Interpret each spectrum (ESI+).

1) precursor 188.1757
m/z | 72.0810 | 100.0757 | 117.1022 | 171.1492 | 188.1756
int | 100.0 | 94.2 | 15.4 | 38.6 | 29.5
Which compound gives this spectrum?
Level 2: N1-Acetylspermidine | C9H21N3O | [M+H]+ | CC(=O)NCCCNCCCCN A positional isomer or stereoisomer could give the same spectrum. Belongs to Carboximidic acids and derivatives. Elutes at 17 s.
Peaks:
72.0810 C4H10N+ (piece *CCCCN)
100.0757 C5H10NO+ (piece *CCCNC(C)=O)
117.1022 C5H13N2O+ (piece *NCCCNC(C)=O)
171.1492 C9H19N2O+
188.1756 C9H22N3O+ precursor

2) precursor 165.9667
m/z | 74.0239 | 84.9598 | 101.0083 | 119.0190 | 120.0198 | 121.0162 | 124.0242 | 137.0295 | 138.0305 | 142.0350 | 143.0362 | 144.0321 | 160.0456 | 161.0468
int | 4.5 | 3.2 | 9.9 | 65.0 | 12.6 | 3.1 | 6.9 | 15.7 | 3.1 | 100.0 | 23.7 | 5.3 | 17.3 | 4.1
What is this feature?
Unassigned. Elutes at 17 s.

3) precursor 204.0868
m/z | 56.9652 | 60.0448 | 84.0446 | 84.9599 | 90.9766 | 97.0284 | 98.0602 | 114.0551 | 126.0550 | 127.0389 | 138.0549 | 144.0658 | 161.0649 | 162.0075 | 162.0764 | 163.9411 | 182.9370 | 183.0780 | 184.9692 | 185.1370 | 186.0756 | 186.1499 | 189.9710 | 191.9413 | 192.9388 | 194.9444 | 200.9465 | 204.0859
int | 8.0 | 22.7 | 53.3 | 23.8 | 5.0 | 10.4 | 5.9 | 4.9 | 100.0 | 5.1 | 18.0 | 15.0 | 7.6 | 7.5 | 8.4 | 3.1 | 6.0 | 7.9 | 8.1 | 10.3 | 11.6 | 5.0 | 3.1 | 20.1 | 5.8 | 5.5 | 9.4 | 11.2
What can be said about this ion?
Composition C8H14NO5+; not identified further. Elutes at 12 s.
Peaks:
60.0448 C2H6NO+
84.0446 C4H6NO+
97.0284 C5H5O2+
98.0602 C5H8NO+
114.0551 C5H8NO2+
126.0550 C6H8NO2+
127.0389 C6H7O3+
138.0549 C7H8NO2+
144.0658 C6H10NO3+
162.0764 C6H12NO4+
186.0756 C8H12NO4+
204.0859 C8H14NO5+ precursor

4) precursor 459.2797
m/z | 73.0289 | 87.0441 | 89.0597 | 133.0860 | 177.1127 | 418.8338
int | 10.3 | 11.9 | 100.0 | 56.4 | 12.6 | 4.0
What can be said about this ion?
Best structure, with high confidence: decaethylene glycol, OCCOCCOCCOCCOCCOCCOCCOCCOCCOCCO (C20H42O11, [M+H]+). Class: Organooxygen compounds. Elutes at 13 s.
Ranked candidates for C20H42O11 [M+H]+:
0.91 decaethylene glycol, OCCOCCOCCOCCOCCOCCOCCOCCOCCOCCO
0.09 not listed
Peaks:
73.0289 C3H5O2+
87.0441 C4H7O2+
89.0597 C4H9O2+ (piece *CCOCCO)
177.1127 C8H17O4+ (piece *CCOCCOCCOCCO)

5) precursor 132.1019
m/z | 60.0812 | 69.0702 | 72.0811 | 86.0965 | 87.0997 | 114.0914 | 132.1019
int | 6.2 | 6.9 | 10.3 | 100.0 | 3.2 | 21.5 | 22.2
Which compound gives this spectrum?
Composition C6H14NO2+; not identified further. Class: Carboxylic acids and derivatives. Elutes at 16 s.
Peaks:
60.0812 C3H10N+
69.0702 C5H9+
72.0811 C4H10N+
86.0965 C5H12N+
114.0914 C6H12NO+
132.1019 C6H14NO2+ precursor

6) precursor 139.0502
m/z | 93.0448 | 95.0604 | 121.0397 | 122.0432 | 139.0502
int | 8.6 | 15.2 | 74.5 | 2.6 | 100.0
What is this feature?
[M+H]+, C6H6N2O2, O=C(O)C=Cc1c[nH]cn1, Urocanic acid [level 2]. (Organoheterocyclic compounds / Azoles). Elutes at 16 s.
Peaks:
93.0448 C5H5N2+
95.0604 C5H7N2+
121.0397 C6H5N2O+
139.0502 C6H7N2O2+ precursor

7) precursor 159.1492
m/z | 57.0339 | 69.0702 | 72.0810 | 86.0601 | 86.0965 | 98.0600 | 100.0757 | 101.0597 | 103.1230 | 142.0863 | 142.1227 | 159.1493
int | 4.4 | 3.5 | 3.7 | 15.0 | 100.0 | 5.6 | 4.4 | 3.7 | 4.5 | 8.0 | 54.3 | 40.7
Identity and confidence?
C3:0 Cadaverine, C8H18N2O, [M+H]+, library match (level 2). SMILES CCC(=O)NCCCCCN. Elutes at 22 s.
Peaks:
57.0339 C3H5O+
69.0702 C5H9+
86.0601 C4H8NO+ (piece *CNC(=O)CC)
86.0965 C5H12N+ (piece *CCCCCN)
103.1230 C5H15N2+ (piece *NCCCCCN)
142.1227 C8H16NO+
159.1493 C8H19N2O+ precursor

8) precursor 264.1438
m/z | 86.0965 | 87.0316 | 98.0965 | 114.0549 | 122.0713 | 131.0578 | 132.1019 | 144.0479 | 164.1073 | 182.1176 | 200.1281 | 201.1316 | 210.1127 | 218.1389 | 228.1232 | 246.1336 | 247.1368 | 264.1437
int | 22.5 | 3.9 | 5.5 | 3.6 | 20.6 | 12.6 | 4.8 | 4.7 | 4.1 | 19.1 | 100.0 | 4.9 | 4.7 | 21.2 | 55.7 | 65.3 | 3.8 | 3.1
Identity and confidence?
Level 3: related to the [M+H]+ ion of a known compound, CC(C)CC(NC(C=O)C(O)C(O)C(O)CO)C(=O)O, with -CH2O (-30.0106 Da). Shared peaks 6, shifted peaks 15. That gives C11H21NO6 ([M+H]+). The scaffold is a hypothesis. Elutes at 22 s.
Peaks:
86.0965 C5H12N+
98.0965 C6H12N+
114.0549 C5H8NO2+
132.1019 C6H14NO2+
164.1073 C10H14NO+
182.1176 C10H16NO2+
200.1281 C10H18NO3+
210.1127 C11H16NO3+
218.1389 C10H20NO4+
228.1232 C11H18NO4+
246.1336 C11H20NO5+
264.1437 C11H22NO6+ precursor

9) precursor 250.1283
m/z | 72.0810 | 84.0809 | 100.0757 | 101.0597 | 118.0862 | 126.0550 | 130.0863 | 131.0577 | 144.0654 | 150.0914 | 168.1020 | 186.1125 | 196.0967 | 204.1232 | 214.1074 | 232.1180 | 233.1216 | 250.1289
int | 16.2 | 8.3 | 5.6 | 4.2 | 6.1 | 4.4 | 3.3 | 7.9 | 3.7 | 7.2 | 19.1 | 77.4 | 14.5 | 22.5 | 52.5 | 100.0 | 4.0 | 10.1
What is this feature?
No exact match. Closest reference: a known compound, CC(C)CC(NC(C=O)C(O)C(O)C(O)CO)C(=O)O ([M+H]+ 294.1547), shifted by -44.0262 (-C2H4O). 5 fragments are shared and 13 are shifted. So [M+H]+ of C10H19NO6. Treat the relationship as a lead only. Elutes at 21 s.
Peaks:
84.0809 C5H10N+
130.0863 C6H12NO2+
144.0654 C6H10NO3+
150.0914 C9H12NO+
168.1020 C9H14NO2+
186.1125 C9H16NO3+
196.0967 C10H14NO3+
204.1232 C9H18NO4+
214.1074 C10H16NO4+
232.1180 C10H18NO5+
250.1289 C10H20NO6+ precursor

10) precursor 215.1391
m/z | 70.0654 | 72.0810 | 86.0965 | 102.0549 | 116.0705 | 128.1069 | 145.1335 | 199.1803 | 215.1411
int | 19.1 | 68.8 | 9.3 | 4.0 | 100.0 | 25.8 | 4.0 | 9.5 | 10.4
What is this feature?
Neutral formula C10H18N2O3 ([M+H]+); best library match Valylproline, SMILES CC(C)C(N)C(=O)N1CCCC1C(=O)O. Belongs to Carboxylic acids and derivatives. Elutes at 28 s.
Peaks:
70.0654 C4H8N+ pyrrolinium (proline/pyrrolidine immonium)
72.0810 C4H10N+ valine immonium
86.0965 C5H12N+
116.0705 C5H10NO2+ (piece *N1CCCC1C(=O)O)
215.1411 C10H19N2O3+ precursor

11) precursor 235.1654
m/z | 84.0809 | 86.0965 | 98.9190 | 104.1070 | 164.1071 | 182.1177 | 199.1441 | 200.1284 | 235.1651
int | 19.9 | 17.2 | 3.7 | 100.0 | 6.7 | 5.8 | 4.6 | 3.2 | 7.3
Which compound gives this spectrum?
C10H23N2O4+; most likely C10H22N2O4 as [M+H]+. No structure assigned. Elutes at 16 s.
Peaks:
84.0809 C5H10N+
86.0965 C5H12N+
104.1070 C5H14NO+
164.1071 C10H14NO+
182.1177 C10H16NO2+
199.1441 C10H19N2O2+
235.1651 C10H23N2O4+ precursor

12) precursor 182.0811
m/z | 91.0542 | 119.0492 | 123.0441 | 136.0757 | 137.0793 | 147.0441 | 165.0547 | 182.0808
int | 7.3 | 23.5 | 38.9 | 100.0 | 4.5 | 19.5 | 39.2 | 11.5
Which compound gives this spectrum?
[M+H]+, C9H11NO3, NC(Cc1ccc(O)cc1)C(=O)O, Tyrosine [level 2]. Compound class: Organic acids and derivatives / Carboxylic acids and derivatives. Elutes at 20 s.
Peaks:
91.0542 C7H7+
119.0492 C8H7O+
123.0441 C7H7O2+
136.0757 C8H10NO+
147.0441 C9H7O2+
165.0547 C9H9O3+
182.0808 C9H12NO3+ precursor

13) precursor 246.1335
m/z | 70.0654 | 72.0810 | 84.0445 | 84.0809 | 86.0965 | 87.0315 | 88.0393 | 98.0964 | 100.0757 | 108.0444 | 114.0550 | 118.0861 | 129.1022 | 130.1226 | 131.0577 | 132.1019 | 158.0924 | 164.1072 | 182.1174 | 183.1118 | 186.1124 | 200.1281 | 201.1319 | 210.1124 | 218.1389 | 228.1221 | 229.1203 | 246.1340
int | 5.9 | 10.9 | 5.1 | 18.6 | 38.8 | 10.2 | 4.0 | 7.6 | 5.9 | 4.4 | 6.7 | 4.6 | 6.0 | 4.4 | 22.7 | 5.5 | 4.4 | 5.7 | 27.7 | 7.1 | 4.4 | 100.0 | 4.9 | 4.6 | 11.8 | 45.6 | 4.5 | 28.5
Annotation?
Composition C11H20NO5+; not identified further. Class: Carboxylic acids and derivatives. Elutes at 23 s.
Peaks:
70.0654 C4H8N+
72.0810 C4H10N+
84.0445 C4H6NO+
84.0809 C5H10N+
86.0965 C5H12N+
98.0964 C6H12N+
100.0757 C5H10NO+
108.0444 C6H6NO+
114.0550 C5H8NO2+
118.0861 C5H12NO2+
130.1226 C7H16NO+
132.1019 C6H14NO2+
164.1072 C10H14NO+
182.1174 C10H16NO2+
186.1124 C9H16NO3+
200.1281 C10H18NO3+
210.1124 C11H16NO3+
218.1389 C10H20NO4+
228.1221 C11H18NO4+
246.1340 C11H20NO5+ precursor

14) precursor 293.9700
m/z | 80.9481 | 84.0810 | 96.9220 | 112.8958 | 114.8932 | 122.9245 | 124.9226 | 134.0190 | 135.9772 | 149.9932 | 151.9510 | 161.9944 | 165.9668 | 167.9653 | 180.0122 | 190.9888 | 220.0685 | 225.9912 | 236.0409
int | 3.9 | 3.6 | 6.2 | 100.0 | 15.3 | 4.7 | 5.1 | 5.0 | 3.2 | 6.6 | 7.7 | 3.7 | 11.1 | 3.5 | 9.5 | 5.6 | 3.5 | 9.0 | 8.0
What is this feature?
No annotation. Elutes at 15 s.

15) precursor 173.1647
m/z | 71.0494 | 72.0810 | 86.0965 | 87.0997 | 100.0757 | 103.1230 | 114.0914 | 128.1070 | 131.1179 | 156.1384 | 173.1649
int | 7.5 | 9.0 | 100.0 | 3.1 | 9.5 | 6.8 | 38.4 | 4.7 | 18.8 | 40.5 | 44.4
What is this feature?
C9H21N2O+; most likely C9H20N2O as [M+H]+. No structure assigned. Class: Carboximidic acids and derivatives. Elutes at 27 s.
Ranked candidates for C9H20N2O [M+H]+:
0.10 N-(5-aminopentyl)butanamide, CCCC(=O)NCCCCCN (in silico)
0.09 N-(5-aminopentyl)-2-methylpropanamide, CC(C)C(=O)NCCCCCN
0.81 not listed
Peaks:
71.0494 C4H7O+
72.0810 C4H10N+
86.0965 C5H12N+
100.0757 C5H10NO+
103.1230 C5H15N2+
114.0914 C6H12NO+
128.1070 C7H14NO+
131.1179 C6H15N2O+
156.1384 C9H18NO+
173.1649 C9H21N2O+ precursor

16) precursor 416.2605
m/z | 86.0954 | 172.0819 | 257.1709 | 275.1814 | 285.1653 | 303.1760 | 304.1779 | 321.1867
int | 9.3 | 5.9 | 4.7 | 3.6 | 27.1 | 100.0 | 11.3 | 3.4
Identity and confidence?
No annotation. Elutes at 23 s.

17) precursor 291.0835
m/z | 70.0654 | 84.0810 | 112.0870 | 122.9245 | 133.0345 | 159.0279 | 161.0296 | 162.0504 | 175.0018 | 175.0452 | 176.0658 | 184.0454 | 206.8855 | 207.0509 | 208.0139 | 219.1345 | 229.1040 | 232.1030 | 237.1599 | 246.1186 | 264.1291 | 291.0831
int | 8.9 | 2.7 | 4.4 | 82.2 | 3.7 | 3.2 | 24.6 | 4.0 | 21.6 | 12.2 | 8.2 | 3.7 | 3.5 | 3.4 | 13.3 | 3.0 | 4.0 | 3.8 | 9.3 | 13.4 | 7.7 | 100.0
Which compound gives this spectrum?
Unassigned. Elutes at 18 s.

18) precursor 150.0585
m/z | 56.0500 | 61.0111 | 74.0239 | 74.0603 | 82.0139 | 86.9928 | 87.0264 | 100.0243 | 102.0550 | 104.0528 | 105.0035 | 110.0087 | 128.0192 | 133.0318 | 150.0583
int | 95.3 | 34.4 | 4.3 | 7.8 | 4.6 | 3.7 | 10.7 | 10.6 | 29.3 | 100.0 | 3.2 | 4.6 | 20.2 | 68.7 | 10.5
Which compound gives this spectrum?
[M+H]+ of Methionine (C5H11NO2S); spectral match. CSCCC(N)C(=O)O Regioisomers cannot be ruled out by MS2. Class: Carboxylic acids and derivatives. Elutes at 21 s.
Peaks:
56.0500 C3H6N+
61.0111 C2H5S+
74.0239 C2H4NO2+
74.0603 C3H8NO+
87.0264 C4H7S+
102.0550 C4H8NO2+
104.0528 C4H10NS+
133.0318 C5H9O2S+
150.0583 C5H12NO2S+ precursor

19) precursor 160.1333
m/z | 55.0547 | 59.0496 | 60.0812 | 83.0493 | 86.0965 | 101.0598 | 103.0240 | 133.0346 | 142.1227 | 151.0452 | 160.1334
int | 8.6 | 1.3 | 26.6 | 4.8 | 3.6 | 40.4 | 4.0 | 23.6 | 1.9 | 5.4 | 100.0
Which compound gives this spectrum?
Composition C8H18NO2+; not identified further. Elutes at 16 s.
Peaks:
55.0547 C4H7+
60.0812 C3H10N+
83.0493 C5H7O+
86.0965 C5H12N+
101.0598 C5H9O2+
142.1227 C8H16NO+
160.1334 C8H18NO2+ precursor

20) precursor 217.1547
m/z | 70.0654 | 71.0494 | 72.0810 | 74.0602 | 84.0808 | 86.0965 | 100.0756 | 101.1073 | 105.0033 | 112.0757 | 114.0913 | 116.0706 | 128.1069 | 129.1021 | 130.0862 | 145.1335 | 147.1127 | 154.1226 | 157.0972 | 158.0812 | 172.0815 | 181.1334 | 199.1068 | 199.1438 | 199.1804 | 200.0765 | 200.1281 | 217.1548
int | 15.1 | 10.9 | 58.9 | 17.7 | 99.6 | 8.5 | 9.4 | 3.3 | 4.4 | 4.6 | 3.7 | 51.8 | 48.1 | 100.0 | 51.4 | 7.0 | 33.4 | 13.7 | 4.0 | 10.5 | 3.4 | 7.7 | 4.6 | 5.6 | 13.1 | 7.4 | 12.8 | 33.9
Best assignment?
Tentative: Lys-C4:0 (C10H20N2O3, [M+H]+), CCCC(=O)NC(CCCCN)C(=O)O, or a close isomer. The isomer C4:0 N-Acyl Lysine (CCCC(=O)NCCCCC(N)C(=O)O) fits about as well. Elutes at 21 s.
Peaks:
70.0654 C4H8N+
71.0494 C4H7O+
72.0810 C4H10N+
74.0602 C3H8NO+
84.0808 C5H10N+
86.0965 C5H12N+
101.1073 C5H13N2+
112.0757 C6H10NO+
116.0706 C5H10NO2+
129.1021 C6H13N2O+
130.0862 C6H12NO2+
147.1127 C6H15N2O2+
154.1226 C9H16NO+
181.1334 C10H17N2O+
199.1438 C10H19N2O2+
200.1281 C10H18NO3+
217.1548 C10H21N2O3+ precursor

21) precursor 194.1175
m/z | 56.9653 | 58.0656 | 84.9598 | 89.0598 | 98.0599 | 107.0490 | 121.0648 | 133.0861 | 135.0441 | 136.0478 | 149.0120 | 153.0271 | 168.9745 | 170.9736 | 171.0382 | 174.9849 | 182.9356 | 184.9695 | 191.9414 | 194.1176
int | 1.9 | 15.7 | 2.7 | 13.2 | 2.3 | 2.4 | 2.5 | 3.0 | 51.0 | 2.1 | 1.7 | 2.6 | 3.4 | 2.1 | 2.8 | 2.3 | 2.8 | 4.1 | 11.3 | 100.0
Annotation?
Composition C11H16NO2+; not identified further. Elutes at 7 s.
Ranked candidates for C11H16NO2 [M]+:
0.28 (4-carboxyphenyl)methyl-trimethylazanium, C[N+](C)(C)Cc1ccc(C(=O)O)cc1
0.72 not listed
Peaks:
58.0656 C3H8N+
98.0599 C5H8NO+
107.0490 C7H7O+
121.0648 C8H9O+
135.0441 C8H7O2+
194.1176 C11H16NO2+ precursor

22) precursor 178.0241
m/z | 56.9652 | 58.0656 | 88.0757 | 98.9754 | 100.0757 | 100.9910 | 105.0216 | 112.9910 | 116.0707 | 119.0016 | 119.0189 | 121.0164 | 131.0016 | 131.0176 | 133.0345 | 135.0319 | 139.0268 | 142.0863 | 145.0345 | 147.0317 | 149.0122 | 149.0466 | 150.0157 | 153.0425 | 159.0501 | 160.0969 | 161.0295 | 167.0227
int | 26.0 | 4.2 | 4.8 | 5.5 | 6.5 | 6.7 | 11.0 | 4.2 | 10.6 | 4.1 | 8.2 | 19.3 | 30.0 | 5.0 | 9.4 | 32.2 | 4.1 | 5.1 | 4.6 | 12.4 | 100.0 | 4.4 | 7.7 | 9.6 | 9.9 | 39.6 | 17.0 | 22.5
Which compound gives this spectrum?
Unassigned. Elutes at 19 s.

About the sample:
Organism: Homo sapiens
Instrument: Q Exactive
Study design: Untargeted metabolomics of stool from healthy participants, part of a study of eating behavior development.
Extract: ethanol-water (9:1)
Method: C18 RP-UHPLC, Q Exactive, positive mode
Clinical group: healthy
Material: stool
Data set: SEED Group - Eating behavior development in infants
Tags: Metabolomics
